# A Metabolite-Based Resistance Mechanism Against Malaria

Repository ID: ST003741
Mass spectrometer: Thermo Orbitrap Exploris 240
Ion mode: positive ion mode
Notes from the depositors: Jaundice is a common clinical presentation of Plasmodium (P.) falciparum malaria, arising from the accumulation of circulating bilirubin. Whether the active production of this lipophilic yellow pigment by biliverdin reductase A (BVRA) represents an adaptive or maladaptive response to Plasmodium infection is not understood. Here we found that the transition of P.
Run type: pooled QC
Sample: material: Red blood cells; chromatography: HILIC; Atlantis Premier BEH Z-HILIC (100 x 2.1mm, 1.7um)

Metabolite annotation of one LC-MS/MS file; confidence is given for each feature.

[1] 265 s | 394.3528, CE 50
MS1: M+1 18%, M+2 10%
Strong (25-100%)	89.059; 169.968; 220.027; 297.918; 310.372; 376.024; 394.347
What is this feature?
Unknown.

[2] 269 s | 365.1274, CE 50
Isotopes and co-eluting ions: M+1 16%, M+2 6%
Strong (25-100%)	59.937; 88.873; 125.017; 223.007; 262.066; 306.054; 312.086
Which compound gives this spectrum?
Peaks explained: 306.054 C13H12N3O4S+, 223.007 C10H7O4S+, 125.017 C5H5N2S+. Composition C16H21N4O4S+; not identified further. Confidence 0.97.

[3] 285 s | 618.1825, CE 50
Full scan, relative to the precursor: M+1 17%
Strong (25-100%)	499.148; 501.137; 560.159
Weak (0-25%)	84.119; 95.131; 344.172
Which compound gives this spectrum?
Unassigned.

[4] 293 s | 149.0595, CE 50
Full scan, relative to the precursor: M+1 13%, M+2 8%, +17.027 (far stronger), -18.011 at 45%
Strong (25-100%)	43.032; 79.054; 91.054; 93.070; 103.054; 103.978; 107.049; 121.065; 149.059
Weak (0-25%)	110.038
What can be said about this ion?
Fragment formulas: 121.065 C8H9O+, 103.054 C8H7+, 93.070 C7H9+, 79.054 C6H7+. C9H9O2+; most likely C9H8O2 as [M+H]+. No structure assigned. Confidence 0.80.
Structure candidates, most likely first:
  Tropic acid, O=C(O)C(CO)c1ccccc1 as [M+H-H2O]+ 0.06
  3-Isochromanone, O=C1Cc2ccccc2CO1 as [M+H]+ 0.04
  [(E)-2-phenylethenyl] formate, O=COC=Cc1ccccc1 as [M+H]+ 0.03
  not listed 0.87

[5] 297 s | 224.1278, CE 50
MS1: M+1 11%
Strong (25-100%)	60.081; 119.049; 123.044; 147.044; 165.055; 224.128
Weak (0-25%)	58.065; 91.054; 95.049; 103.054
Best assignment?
Main product ions: 165.055 C9H9O3+, 123.044 C7H7O2+, 119.049 C8H7O+, 60.081 C3H10N+. Composition C12H18NO3+; not identified further. Likely class: Carboxylic acids and derivatives. Confidence 1.00.

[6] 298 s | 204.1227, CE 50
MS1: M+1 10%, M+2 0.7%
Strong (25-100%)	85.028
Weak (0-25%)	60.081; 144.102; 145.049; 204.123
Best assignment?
Composition C9H18NO4+; not identified further. Likely class: Carboxylic acids and derivatives. Confidence 1.00.

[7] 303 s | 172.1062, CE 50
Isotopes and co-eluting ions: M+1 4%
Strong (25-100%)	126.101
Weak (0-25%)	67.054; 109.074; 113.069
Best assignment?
Unknown.

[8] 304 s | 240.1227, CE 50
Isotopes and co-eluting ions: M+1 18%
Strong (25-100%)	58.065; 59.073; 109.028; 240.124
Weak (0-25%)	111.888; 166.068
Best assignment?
Main product ions: 109.028 C6H5O2+, 58.065 C3H8N+. Composition C12H18NO4+; not identified further. Confidence 0.98.
